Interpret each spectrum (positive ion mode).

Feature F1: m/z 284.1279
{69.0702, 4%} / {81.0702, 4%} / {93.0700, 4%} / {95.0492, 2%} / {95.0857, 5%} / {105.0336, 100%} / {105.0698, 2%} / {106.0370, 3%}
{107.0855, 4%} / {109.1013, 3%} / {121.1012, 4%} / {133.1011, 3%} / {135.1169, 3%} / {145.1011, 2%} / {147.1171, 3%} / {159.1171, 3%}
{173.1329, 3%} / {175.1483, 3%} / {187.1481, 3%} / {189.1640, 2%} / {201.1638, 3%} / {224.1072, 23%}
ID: methyl 2-benzamido-3-phenylpropanoate, COC(=O)C(Cc1ccccc1)NC(=O)c1ccccc1; C17H17NO3, [M+H]+. No standard was run. It comes off at 256 s.
Chance of each structure for C17H17NO3 [M+H]+: 0.94 methyl 2-benzamido-3-phenylpropanoate, COC(=O)C(Cc1ccccc1)NC(=O)c1ccccc1 | 0.06 none of these
Assigned peaks: m/z 81.0702 C6H9+ | m/z 93.0700 C7H9+ | m/z 95.0857 C7H11+ | m/z 105.0336 C7H5O+ benzoyl | m/z 224.1072 C15H14NO+ (C2H4O2 lost)

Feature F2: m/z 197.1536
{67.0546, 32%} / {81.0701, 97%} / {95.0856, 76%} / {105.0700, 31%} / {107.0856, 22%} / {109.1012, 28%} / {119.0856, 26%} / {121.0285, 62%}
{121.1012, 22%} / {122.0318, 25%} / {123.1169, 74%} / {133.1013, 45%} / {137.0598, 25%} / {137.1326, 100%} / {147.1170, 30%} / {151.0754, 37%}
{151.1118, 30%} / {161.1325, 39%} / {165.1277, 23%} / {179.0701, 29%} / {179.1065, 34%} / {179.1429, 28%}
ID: Composition C12H21O2+; not identified further. It comes off at 239 s.
Assigned peaks: m/z 67.0546 C5H7+ | m/z 81.0701 C6H9+ | m/z 95.0856 C7H11+ | m/z 105.0700 C8H9+ (C4H12O2 lost) | m/z 107.0856 C8H11+ (C4H10O2 lost) | m/z 109.1012 C8H13+ (C4H8O2 lost) | m/z 119.0856 C9H11+ (C3H10O2 lost) | m/z 121.1012 C9H13+ (C3H8O2 lost) | m/z 123.1169 C9H15+ (C3H6O2 lost) | m/z 133.1013 C10H13+ (C2H8O2 lost) | m/z 137.1326 C10H17+ (C2H4O2 lost) | m/z 147.1170 C11H15+ (CH6O2 lost) | m/z 151.1118 C10H15O+ (C2H6O lost) | m/z 161.1325 C12H17+ (2 H2O lost) | m/z 165.1277 C11H17O+ (CH4O lost) | m/z 179.1429 C12H19O+ (H2O lost)

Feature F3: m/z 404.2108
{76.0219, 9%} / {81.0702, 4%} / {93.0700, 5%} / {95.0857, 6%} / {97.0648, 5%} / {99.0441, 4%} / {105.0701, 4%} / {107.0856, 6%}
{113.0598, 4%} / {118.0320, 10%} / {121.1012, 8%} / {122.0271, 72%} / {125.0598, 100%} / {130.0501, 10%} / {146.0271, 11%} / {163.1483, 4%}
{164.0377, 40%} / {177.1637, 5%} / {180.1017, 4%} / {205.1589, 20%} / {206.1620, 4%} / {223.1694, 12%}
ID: Ion C19H34NO6S+, likely [M+H]+ of C19H33NO6S; structure open. Likely class: Carboxylic acids and derivatives. It comes off at 268 s.
Assigned peaks: m/z 76.0219 C2H6NS+ | m/z 81.0702 C6H9+ | m/z 93.0700 C7H9+ | m/z 95.0857 C7H11+ | m/z 97.0648 C6H9O+ | m/z 105.0701 C8H9+ | m/z 107.0856 C8H11+ | m/z 113.0598 C6H9O2+ | m/z 118.0320 C4H8NOS+ | m/z 121.1012 C9H13+ | m/z 122.0271 C3H8NO2S+ | m/z 125.0598 C7H9O2+ | m/z 130.0501 C5H8NO3+ | m/z 146.0271 C5H8NO2S+ | m/z 163.1483 C12H19+ | m/z 164.0377 C5H10NO3S+ | m/z 177.1637 C13H21+ | m/z 180.1017 C10H14NO2+ | m/z 205.1589 C14H21O+ | m/z 223.1694 C14H23O2+

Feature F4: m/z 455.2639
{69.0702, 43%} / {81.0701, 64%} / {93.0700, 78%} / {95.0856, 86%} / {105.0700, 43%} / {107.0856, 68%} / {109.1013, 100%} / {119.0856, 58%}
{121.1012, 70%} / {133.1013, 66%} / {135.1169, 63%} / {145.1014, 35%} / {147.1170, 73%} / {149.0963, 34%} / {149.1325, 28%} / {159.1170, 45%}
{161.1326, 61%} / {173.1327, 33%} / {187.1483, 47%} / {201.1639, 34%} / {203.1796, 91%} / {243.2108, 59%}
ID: Composition C24H39O8+; not identified further. It comes off at 255 s.
Assigned peaks: m/z 69.0702 C5H9+ | m/z 81.0701 C6H9+ | m/z 93.0700 C7H9+ | m/z 95.0856 C7H11+ | m/z 105.0700 C8H9+ | m/z 107.0856 C8H11+ | m/z 109.1013 C8H13+ | m/z 119.0856 C9H11+ | m/z 121.1012 C9H13+ | m/z 133.1013 C10H13+ | m/z 135.1169 C10H15+ | m/z 145.1014 C11H13+ | m/z 147.1170 C11H15+ | m/z 149.0963 C10H13O+ | m/z 149.1325 C11H17+ | m/z 159.1170 C12H15+ | m/z 161.1326 C12H17+ | m/z 173.1327 C13H17+ | m/z 187.1483 C14H19+ | m/z 201.1639 C15H21+ | m/z 203.1796 C15H23+ | m/z 243.2108 C18H27+

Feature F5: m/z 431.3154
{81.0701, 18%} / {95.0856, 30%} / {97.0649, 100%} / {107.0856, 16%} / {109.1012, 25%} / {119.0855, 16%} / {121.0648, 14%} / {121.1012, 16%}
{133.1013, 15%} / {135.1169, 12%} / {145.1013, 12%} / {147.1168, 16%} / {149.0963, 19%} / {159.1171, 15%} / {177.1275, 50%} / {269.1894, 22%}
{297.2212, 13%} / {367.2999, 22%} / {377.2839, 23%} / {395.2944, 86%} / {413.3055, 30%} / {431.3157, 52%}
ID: Composition C27H43O4+; not identified further. Likely class: Steroids and steroid derivatives. It comes off at 279 s.
Assigned peaks: m/z 81.0701 C6H9+ | m/z 95.0856 C7H11+ | m/z 97.0649 C6H9O+ | m/z 107.0856 C8H11+ | m/z 109.1012 C8H13+ | m/z 119.0855 C9H11+ | m/z 121.0648 C8H9O+ | m/z 121.1012 C9H13+ | m/z 133.1013 C10H13+ | m/z 135.1169 C10H15+ | m/z 145.1013 C11H13+ | m/z 147.1168 C11H15+ | m/z 149.0963 C10H13O+ | m/z 159.1171 C12H15+ | m/z 177.1275 C12H17O+ | m/z 269.1894 C19H25O+ | m/z 297.2212 C21H29O+ | m/z 367.2999 C26H39O+ (CH2O2 + H2O lost) | m/z 377.2839 C27H37O+ (3 H2O lost) | m/z 395.2944 C27H39O2+ (2 H2O lost) | m/z 413.3055 C27H41O3+ (H2O lost) | m/z 431.3157 C27H43O4+ (precursor)

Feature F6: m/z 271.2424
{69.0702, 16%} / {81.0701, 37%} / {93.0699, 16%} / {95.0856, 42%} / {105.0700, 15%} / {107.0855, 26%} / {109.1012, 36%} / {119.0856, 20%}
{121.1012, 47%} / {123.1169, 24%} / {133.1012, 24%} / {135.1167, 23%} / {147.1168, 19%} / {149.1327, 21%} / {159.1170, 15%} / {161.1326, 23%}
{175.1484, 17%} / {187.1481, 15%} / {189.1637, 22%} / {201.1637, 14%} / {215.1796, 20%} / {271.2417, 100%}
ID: Composition C20H31+; not identified further. It comes off at 250 s.
Assigned peaks: m/z 69.0702 C5H9+ | m/z 81.0701 C6H9+ | m/z 93.0699 C7H9+ | m/z 95.0856 C7H11+ | m/z 105.0700 C8H9+ | m/z 107.0855 C8H11+ | m/z 109.1012 C8H13+ | m/z 119.0856 C9H11+ | m/z 121.1012 C9H13+ | m/z 123.1169 C9H15+ | m/z 133.1012 C10H13+ | m/z 135.1167 C10H15+ | m/z 147.1168 C11H15+ | m/z 149.1327 C11H17+ | m/z 159.1170 C12H15+ | m/z 161.1326 C12H17+ | m/z 175.1484 C13H19+ (C7H12 lost) | m/z 187.1481 C14H19+ (C6H12 lost) | m/z 189.1637 C14H21+ (C6H10 lost) | m/z 201.1637 C15H21+ (C5H10 lost) | m/z 215.1796 C16H23+ (C4H8 lost) | m/z 271.2417 C20H31+ (precursor)

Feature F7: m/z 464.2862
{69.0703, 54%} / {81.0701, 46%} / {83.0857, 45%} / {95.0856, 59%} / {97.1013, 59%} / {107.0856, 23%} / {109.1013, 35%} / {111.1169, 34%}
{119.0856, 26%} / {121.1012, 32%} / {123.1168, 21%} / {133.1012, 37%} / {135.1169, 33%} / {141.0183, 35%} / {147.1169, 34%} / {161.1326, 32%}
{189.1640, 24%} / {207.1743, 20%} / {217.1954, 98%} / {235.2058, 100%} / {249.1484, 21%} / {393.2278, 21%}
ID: Ion C22H42NO9+, likely [M+NH4]+ of C22H38O9; structure open. It comes off at 256 s.
Assigned peaks: m/z 69.0703 C5H9+ | m/z 81.0701 C6H9+ | m/z 83.0857 C6H11+ | m/z 95.0856 C7H11+ | m/z 97.1013 C7H13+ | m/z 107.0856 C8H11+ | m/z 109.1013 C8H13+ | m/z 111.1169 C8H15+ | m/z 119.0856 C9H11+ | m/z 121.1012 C9H13+ | m/z 123.1168 C9H15+ | m/z 133.1012 C10H13+ | m/z 135.1169 C10H15+ | m/z 141.0183 C6H5O4+ | m/z 147.1169 C11H15+ | m/z 161.1326 C12H17+ | m/z 189.1640 C14H21+ | m/z 207.1743 C14H23O+ | m/z 217.1954 C16H25+ | m/z 235.2058 C16H27O+ | m/z 249.1484 C15H21O3+ | m/z 393.2278 C22H33O6+ (H9NO3 lost)

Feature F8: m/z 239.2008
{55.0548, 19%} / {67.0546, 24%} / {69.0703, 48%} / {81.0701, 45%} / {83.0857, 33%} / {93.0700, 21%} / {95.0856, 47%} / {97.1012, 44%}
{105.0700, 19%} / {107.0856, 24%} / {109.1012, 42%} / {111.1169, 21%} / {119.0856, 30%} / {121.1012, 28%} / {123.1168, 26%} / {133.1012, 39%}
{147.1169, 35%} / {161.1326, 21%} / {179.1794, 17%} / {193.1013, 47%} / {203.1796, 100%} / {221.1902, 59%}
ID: Composition C15H27O2+; not identified further. It comes off at 249 s.
Assigned peaks: m/z 55.0548 C4H7+ | m/z 67.0546 C5H7+ | m/z 69.0703 C5H9+ | m/z 81.0701 C6H9+ | m/z 83.0857 C6H11+ | m/z 93.0700 C7H9+ | m/z 95.0856 C7H11+ | m/z 97.1012 C7H13+ | m/z 105.0700 C8H9+ | m/z 107.0856 C8H11+ | m/z 109.1012 C8H13+ | m/z 111.1169 C8H15+ | m/z 119.0856 C9H11+ | m/z 121.1012 C9H13+ | m/z 123.1168 C9H15+ | m/z 161.1326 C12H17+ (C3H10O2 lost) | m/z 179.1794 C13H23+ (C2H4O2 lost) | m/z 203.1796 C15H23+ (2 H2O lost) | m/z 221.1902 C15H25O+ (H2O lost)

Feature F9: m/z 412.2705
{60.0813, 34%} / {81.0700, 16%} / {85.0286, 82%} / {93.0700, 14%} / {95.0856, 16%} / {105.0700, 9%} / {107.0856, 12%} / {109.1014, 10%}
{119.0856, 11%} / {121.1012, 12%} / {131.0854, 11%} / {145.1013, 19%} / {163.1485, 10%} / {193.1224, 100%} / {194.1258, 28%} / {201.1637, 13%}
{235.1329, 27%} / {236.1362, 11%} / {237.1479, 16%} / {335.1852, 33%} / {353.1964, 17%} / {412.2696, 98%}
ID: CAR 15:3;O2, C22H37NO6, [M+H]+; acylcarnitine by its class-specific fragments. It comes off at 242 s.
Assigned peaks: m/z 60.0813 C3H10N+ | m/z 81.0700 C6H9+ | m/z 85.0286 C4H5O2+ | m/z 93.0700 C7H9+ | m/z 95.0856 C7H11+ | m/z 105.0700 C8H9+ | m/z 107.0856 C8H11+ | m/z 109.1014 C8H13+ | m/z 119.0856 C9H11+ | m/z 121.1012 C9H13+ | m/z 131.0854 C10H11+ | m/z 145.1013 C11H13+ | m/z 163.1485 C12H19+ | m/z 193.1224 C12H17O2+ | m/z 201.1637 C15H21+ | m/z 235.1329 C14H19O3+ | m/z 237.1479 C14H21O3+ | m/z 335.1852 C19H27O5+ (C3H11NO lost) | m/z 353.1964 C19H29O6+ (C3H9N lost) | m/z 412.2696 C22H38NO6+ (precursor)

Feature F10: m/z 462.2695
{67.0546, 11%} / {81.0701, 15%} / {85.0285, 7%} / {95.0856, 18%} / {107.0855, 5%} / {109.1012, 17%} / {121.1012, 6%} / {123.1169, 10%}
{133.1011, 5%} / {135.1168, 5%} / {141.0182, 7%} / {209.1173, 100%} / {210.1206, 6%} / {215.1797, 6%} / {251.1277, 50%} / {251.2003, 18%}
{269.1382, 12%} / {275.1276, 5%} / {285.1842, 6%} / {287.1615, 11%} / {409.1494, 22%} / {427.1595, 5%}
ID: Ion C22H40NO9+, likely [M+NH4]+ of C22H36O9; structure open. It comes off at 241 s.
Assigned peaks: m/z 67.0546 C5H7+ | m/z 81.0701 C6H9+ | m/z 85.0285 C4H5O2+ | m/z 95.0856 C7H11+ | m/z 107.0855 C8H11+ | m/z 109.1012 C8H13+ | m/z 121.1012 C9H13+ | m/z 123.1169 C9H15+ | m/z 133.1011 C10H13+ | m/z 135.1168 C10H15+ | m/z 141.0182 C6H5O4+ | m/z 209.1173 C12H17O3+ | m/z 215.1797 C16H23+ | m/z 251.1277 C14H19O4+ | m/z 251.2003 C16H27O2+ | m/z 269.1382 C14H21O5+ | m/z 285.1842 C19H25O2+

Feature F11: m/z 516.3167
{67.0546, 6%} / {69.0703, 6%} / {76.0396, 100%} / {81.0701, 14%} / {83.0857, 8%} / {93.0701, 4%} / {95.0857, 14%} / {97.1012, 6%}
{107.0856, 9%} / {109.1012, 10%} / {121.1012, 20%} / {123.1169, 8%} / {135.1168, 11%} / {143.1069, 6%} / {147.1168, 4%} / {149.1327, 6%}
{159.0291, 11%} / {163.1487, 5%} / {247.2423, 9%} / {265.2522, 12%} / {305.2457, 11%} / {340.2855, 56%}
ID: Composition C26H46NO9+; not identified further. It comes off at 275 s.
Assigned peaks: m/z 67.0546 C5H7+ | m/z 69.0703 C5H9+ | m/z 76.0396 C2H6NO2+ | m/z 81.0701 C6H9+ | m/z 83.0857 C6H11+ | m/z 93.0701 C7H9+ | m/z 95.0857 C7H11+ | m/z 97.1012 C7H13+ | m/z 107.0856 C8H11+ | m/z 109.1012 C8H13+ | m/z 121.1012 C9H13+ | m/z 123.1169 C9H15+ | m/z 135.1168 C10H15+ | m/z 143.1069 C8H15O2+ | m/z 147.1168 C11H15+ | m/z 149.1327 C11H17+ | m/z 159.0291 C6H7O5+ | m/z 163.1487 C12H19+ | m/z 247.2423 C18H31+ | m/z 265.2522 C18H33O+ | m/z 340.2855 C20H38NO3+

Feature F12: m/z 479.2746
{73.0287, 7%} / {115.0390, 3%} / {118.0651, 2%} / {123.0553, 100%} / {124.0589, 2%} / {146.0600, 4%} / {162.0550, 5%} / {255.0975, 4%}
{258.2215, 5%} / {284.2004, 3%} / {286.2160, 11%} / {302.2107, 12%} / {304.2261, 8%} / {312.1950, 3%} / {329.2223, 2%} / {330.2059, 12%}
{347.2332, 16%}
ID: Composition C25H39N2O7+; not identified further. It comes off at 258 s.
Assigned peaks: m/z 73.0287 C3H5O2+ | m/z 123.0553 C6H7N2O+ | m/z 162.0550 C9H8NO2+ | m/z 255.0975 C11H15N2O5+ | m/z 258.2215 C18H28N+ | m/z 286.2160 C19H28NO+ | m/z 302.2107 C19H28NO2+ | m/z 304.2261 C19H30NO2+ | m/z 330.2059 C20H28NO3+ | m/z 347.2332 C20H31N2O3+

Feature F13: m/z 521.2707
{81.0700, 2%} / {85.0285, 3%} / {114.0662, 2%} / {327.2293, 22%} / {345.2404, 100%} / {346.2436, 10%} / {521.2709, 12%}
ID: Ion C26H42NaO9+, likely [M+Na]+ of C26H42O9; structure open. It comes off at 240 s.
Assigned peaks: m/z 327.2293 C20H32NaO2+ | m/z 345.2404 C20H34NaO3+ | m/z 521.2709 C26H42NaO9+ (precursor)

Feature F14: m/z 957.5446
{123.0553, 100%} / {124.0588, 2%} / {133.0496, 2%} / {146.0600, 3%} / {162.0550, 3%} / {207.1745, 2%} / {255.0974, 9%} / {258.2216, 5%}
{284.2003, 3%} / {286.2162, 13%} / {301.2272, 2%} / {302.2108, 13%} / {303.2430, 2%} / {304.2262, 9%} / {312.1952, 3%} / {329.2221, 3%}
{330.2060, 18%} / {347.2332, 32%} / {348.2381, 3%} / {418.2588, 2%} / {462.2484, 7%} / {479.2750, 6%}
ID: Unassigned. It comes off at 262 s.

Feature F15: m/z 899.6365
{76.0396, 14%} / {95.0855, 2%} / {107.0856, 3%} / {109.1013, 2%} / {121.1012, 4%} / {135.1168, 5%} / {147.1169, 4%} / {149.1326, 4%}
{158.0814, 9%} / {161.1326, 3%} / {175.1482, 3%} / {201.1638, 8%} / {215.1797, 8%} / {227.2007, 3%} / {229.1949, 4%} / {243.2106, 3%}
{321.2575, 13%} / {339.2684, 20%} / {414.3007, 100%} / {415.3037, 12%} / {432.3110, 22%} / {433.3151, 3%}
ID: Composition C52H87N2O10+; not identified further. Likely class: Steroids and steroid derivatives. It comes off at 246 s.
Chance of each structure for C26H43NO5 [2M+H]+: 0.30 glycodeoxycholic acid, CC(CCC(=O)NCC(=O)O)C1CCC2C3CCC4CC(O)CCC4(C)C3CC(O)C12C | 0.29 Glycoursodeoxycholic acid, CC(CCC(=O)NCC(=O)O)C1CCC2C3C(O)CC4CC(O)CCC4(C)C3CCC12C | 0.04 Glycohyodeoxycholic acid, CC(CCC(=O)NCC(=O)O)C1CCC2C3CC(O)C4CC(O)CCC4(C)C3CCC12C | 0.37 none of these
Assigned peaks: m/z 76.0396 C2H6NO2+ | m/z 135.1168 C10H15+ | m/z 147.1169 C11H15+ | m/z 149.1326 C11H17+ | m/z 158.0814 C7H12NO3+ | m/z 201.1638 C15H21+ | m/z 215.1797 C16H23+ | m/z 321.2575 C24H33+ | m/z 339.2684 C24H35O+ | m/z 414.3007 C26H40NO3+ | m/z 432.3110 C26H42NO4+

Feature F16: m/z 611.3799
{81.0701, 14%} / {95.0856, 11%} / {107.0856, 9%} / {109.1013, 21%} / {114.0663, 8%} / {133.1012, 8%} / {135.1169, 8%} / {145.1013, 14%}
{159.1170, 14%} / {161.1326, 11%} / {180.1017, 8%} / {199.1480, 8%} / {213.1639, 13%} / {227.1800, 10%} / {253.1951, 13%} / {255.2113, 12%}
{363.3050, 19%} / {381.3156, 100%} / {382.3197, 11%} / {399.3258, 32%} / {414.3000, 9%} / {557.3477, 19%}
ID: Composition C33H55O10+; not identified further. Likely class: Steroids and steroid derivatives. It comes off at 238 s.
Assigned peaks: m/z 81.0701 C6H9+ | m/z 95.0856 C7H11+ | m/z 107.0856 C8H11+ | m/z 109.1013 C8H13+ | m/z 133.1012 C10H13+ | m/z 135.1169 C10H15+ | m/z 145.1013 C11H13+ | m/z 159.1170 C12H15+ | m/z 161.1326 C12H17+ | m/z 199.1480 C15H19+ | m/z 213.1639 C16H21+ | m/z 227.1800 C17H23+ | m/z 253.1951 C19H25+ | m/z 255.2113 C19H27+ | m/z 381.3156 C27H41O+ | m/z 399.3258 C27H43O2+ | m/z 557.3477 C33H49O7+ (3 H2O lost)

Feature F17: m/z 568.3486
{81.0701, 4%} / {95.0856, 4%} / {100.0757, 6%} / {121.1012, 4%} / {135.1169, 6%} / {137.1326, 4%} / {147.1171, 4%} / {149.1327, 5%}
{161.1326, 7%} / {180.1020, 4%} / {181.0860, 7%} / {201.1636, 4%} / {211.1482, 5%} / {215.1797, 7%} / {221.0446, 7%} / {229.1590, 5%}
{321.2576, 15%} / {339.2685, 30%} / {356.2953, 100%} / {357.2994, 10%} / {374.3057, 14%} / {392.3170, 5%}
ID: Ion C30H50NO9+, likely [M+H]+ of C30H49NO9; structure open. Likely class: Steroids and steroid derivatives. It comes off at 236 s.
Chance of each structure for C30H49NO9 [M+H]+: 0.20 CC(CCC(N)=O)C1CCC2C3CCC4CC(OC5OC(C(=O)O)C(O)C(O)C5O)CCC4(C)C3CC(O)C12C (in silico) | 0.80 none of these
Assigned peaks: m/z 100.0757 C5H10NO+ | m/z 135.1169 C10H15+ | m/z 137.1326 C10H17+ | m/z 149.1327 C11H17+ | m/z 161.1326 C12H17+ | m/z 180.1020 C10H14NO2+ | m/z 181.0860 C10H13O3+ | m/z 211.1482 C16H19+ | m/z 215.1797 C16H23+ | m/z 221.0446 C11H9O5+ | m/z 229.1590 C16H21O+ | m/z 339.2685 C24H35O+ | m/z 356.2953 C24H38NO+ | m/z 374.3057 C24H40NO2+ | m/z 392.3170 C24H42NO3+

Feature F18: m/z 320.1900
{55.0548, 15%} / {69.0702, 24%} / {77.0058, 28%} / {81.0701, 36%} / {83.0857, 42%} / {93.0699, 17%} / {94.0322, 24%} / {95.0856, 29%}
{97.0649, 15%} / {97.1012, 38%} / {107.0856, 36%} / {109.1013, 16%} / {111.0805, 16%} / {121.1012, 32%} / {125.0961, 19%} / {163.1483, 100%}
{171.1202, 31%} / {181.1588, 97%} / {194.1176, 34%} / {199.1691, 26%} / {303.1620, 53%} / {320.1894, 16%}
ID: Ion C15H30NO4S+, likely [M+H]+ of C15H29NO4S; structure open. Likely class: Carboxylic acids and derivatives. It comes off at 241 s.
Chance of each structure for C15H29NO4S [M+H]+: 0.18 CCCCCCCCCC(CC(=O)O)SCC(N)C(=O)O (in silico) | 0.82 none of these
Assigned peaks: m/z 55.0548 C4H7+ | m/z 69.0702 C5H9+ | m/z 77.0058 C2H5OS+ | m/z 81.0701 C6H9+ | m/z 83.0857 C6H11+ | m/z 93.0699 C7H9+ | m/z 94.0322 C2H8NOS+ | m/z 95.0856 C7H11+ | m/z 97.0649 C6H9O+ | m/z 97.1012 C7H13+ | m/z 107.0856 C8H11+ | m/z 109.1013 C8H13+ | m/z 111.0805 C7H11O+ | m/z 121.1012 C9H13+ | m/z 125.0961 C8H13O+ | m/z 163.1483 C12H19+ | m/z 171.1202 C10H19S+ | m/z 181.1588 C12H21O+ | m/z 199.1691 C12H23O2+ | m/z 303.1620 C15H27O4S+ (NH3 lost) | m/z 320.1894 C15H30NO4S+ (precursor)

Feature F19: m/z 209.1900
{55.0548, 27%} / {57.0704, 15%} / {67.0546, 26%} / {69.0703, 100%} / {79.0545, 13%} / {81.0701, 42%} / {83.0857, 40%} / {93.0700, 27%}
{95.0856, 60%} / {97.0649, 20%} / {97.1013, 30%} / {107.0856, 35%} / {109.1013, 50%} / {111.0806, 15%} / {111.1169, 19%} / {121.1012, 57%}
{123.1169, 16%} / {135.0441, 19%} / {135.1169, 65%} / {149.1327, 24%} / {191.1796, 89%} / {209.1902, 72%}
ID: Composition C14H25O+; not identified further. Likely class: Fatty Acyls. It comes off at 247 s.
Assigned peaks: m/z 55.0548 C4H7+ | m/z 57.0704 C4H9+ | m/z 67.0546 C5H7+ | m/z 69.0703 C5H9+ | m/z 79.0545 C6H7+ | m/z 81.0701 C6H9+ | m/z 83.0857 C6H11+ | m/z 93.0700 C7H9+ | m/z 95.0856 C7H11+ | m/z 97.0649 C6H9O+ | m/z 97.1013 C7H13+ | m/z 107.0856 C8H11+ | m/z 109.1013 C8H13+ | m/z 111.0806 C7H11O+ (C7H14 lost) | m/z 111.1169 C8H15+ (C6H10O lost) | m/z 121.1012 C9H13+ (C5H12O lost) | m/z 123.1169 C9H15+ (C5H10O lost) | m/z 135.1169 C10H15+ (C4H10O lost) | m/z 149.1327 C11H17+ (C3H8O lost) | m/z 191.1796 C14H23+ (H2O lost) | m/z 209.1902 C14H25O+ (precursor)

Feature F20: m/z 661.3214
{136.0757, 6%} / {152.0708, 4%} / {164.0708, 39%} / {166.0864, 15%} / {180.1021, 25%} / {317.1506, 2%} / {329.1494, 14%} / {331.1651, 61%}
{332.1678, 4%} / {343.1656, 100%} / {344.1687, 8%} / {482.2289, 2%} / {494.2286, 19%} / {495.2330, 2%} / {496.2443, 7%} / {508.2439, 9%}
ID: Composition C36H45N4O8+; not identified further. Likely class: Tetrapyrroles and derivatives. It comes off at 241 s.
Assigned peaks: m/z 136.0757 C8H10NO+ | m/z 164.0708 C9H10NO2+ | m/z 166.0864 C9H12NO2+ | m/z 180.1021 C10H14NO2+ | m/z 329.1494 C18H21N2O4+ | m/z 331.1651 C18H23N2O4+ | m/z 343.1656 C19H23N2O4+ | m/z 494.2286 C27H32N3O6+ | m/z 496.2443 C27H34N3O6+ | m/z 508.2439 C28H34N3O6+

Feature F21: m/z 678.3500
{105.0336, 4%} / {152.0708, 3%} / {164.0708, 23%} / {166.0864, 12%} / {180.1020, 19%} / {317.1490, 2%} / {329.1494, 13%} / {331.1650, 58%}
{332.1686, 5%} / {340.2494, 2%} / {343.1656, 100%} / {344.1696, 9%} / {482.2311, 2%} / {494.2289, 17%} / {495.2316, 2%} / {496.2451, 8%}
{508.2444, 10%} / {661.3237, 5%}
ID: Composition C36H48N5O8+; not identified further. Likely class: Tetrapyrroles and derivatives. It comes off at 248 s.
Assigned peaks: m/z 105.0336 C7H5O+ | m/z 164.0708 C9H10NO2+ | m/z 166.0864 C9H12NO2+ | m/z 180.1020 C10H14NO2+ | m/z 329.1494 C18H21N2O4+ | m/z 331.1650 C18H23N2O4+ | m/z 343.1656 C19H23N2O4+ | m/z 494.2289 C27H32N3O6+ | m/z 496.2451 C27H34N3O6+ | m/z 508.2444 C28H34N3O6+ | m/z 661.3237 C36H45N4O8+ (NH3 lost)

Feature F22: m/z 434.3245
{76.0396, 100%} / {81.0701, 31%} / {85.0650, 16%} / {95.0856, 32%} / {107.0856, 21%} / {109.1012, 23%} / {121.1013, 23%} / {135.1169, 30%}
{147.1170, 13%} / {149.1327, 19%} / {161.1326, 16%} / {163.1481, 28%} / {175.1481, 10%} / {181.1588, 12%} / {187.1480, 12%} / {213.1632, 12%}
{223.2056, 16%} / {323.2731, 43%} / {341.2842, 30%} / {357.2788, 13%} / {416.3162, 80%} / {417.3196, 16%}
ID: Tentative: Glycolithocholic acid (C26H43NO4, [M+H]+), CC(CCC(=O)NCC(=O)O)C1CCC2C3CCC4CC(O)CCC4(C)C3CCC12C, or a close isomer. It comes off at 259 s.
Assigned peaks: m/z 76.0396 C2H6NO2+ | m/z 81.0701 C6H9+ | m/z 85.0650 C5H9O+ | m/z 95.0856 C7H11+ | m/z 107.0856 C8H11+ | m/z 109.1012 C8H13+ | m/z 121.1013 C9H13+ | m/z 135.1169 C10H15+ | m/z 147.1170 C11H15+ | m/z 149.1327 C11H17+ | m/z 161.1326 C12H17+ | m/z 163.1481 C12H19+ | m/z 175.1481 C13H19+ | m/z 187.1480 C14H19+ | m/z 213.1632 C16H21+ | m/z 323.2731 C24H35+ | m/z 341.2842 C24H37O+ (C2H7NO3 lost) | m/z 416.3162 C26H42NO3+ (H2O lost)

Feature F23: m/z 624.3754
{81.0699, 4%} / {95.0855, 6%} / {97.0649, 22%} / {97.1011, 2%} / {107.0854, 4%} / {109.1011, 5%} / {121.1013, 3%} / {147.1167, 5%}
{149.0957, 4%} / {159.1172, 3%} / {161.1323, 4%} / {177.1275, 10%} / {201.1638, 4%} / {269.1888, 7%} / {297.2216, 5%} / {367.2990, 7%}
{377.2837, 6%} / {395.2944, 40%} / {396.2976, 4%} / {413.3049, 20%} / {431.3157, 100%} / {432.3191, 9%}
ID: Ion C33H54NO10+, likely [M+NH4]+ of C33H50O10; structure open. Likely class: Steroids and steroid derivatives. It comes off at 279 s.
Assigned peaks: m/z 95.0855 C7H11+ | m/z 97.0649 C6H9O+ | m/z 109.1011 C8H13+ | m/z 147.1167 C11H15+ | m/z 177.1275 C12H17O+ | m/z 269.1888 C19H25O+ | m/z 297.2216 C21H29O+ | m/z 367.2990 C26H39O+ | m/z 395.2944 C27H39O2+ | m/z 413.3049 C27H41O3+ | m/z 431.3157 C27H43O4+

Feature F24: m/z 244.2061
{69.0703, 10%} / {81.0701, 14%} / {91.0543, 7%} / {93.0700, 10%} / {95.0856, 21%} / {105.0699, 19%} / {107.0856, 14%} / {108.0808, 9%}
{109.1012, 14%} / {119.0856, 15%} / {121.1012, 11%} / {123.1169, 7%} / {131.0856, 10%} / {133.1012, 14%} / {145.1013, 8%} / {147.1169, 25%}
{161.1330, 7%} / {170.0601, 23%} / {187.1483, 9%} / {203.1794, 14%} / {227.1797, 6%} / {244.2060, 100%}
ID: Composition C17H26N+; not identified further. It comes off at 259 s.
Assigned peaks: m/z 69.0703 C5H9+ | m/z 81.0701 C6H9+ | m/z 91.0543 C7H7+ | m/z 93.0700 C7H9+ | m/z 95.0856 C7H11+ | m/z 105.0699 C8H9+ | m/z 107.0856 C8H11+ | m/z 108.0808 C7H10N+ | m/z 109.1012 C8H13+ | m/z 119.0856 C9H11+ | m/z 121.1012 C9H13+ | m/z 123.1169 C9H15+ | m/z 131.0856 C10H11+ | m/z 133.1012 C10H13+ | m/z 145.1013 C11H13+ (C6H13N lost) | m/z 147.1169 C11H15+ (C6H11N lost) | m/z 161.1330 C12H17+ (C5H9N lost) | m/z 187.1483 C14H19+ (C3H7N lost) | m/z 203.1794 C15H23+ (C2H3N lost) | m/z 227.1797 C17H23+ (NH3 lost) | m/z 244.2060 C17H26N+ (precursor)

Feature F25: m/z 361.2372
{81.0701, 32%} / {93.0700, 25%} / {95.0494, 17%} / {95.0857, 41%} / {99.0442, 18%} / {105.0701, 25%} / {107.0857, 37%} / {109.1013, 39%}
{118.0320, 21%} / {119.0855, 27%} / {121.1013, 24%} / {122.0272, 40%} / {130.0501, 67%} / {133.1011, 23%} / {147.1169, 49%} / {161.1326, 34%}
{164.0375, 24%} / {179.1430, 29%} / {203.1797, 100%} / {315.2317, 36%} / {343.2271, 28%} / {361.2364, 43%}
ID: Composition C22H33O4+; not identified further. It comes off at 267 s.
Assigned peaks: m/z 81.0701 C6H9+ | m/z 93.0700 C7H9+ | m/z 95.0494 C6H7O+ | m/z 95.0857 C7H11+ | m/z 99.0442 C5H7O2+ | m/z 105.0701 C8H9+ | m/z 107.0857 C8H11+ | m/z 109.1013 C8H13+ | m/z 119.0855 C9H11+ | m/z 121.1013 C9H13+ | m/z 133.1011 C10H13+ | m/z 147.1169 C11H15+ | m/z 161.1326 C12H17+ | m/z 179.1430 C12H19O+ | m/z 203.1797 C15H23+ | m/z 315.2317 C21H31O2+ (CH2O2 lost) | m/z 343.2271 C22H31O3+ (H2O lost) | m/z 361.2364 C22H33O4+ (precursor)

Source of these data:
Organism or sample type: Homo sapiens
Instrument: Q Exactive
Sample: extract: methanol; material: urine; method: C18 positive ESI, Q Exactive; clinical group: healthy
Title: Amerindians UrbanizationGradient
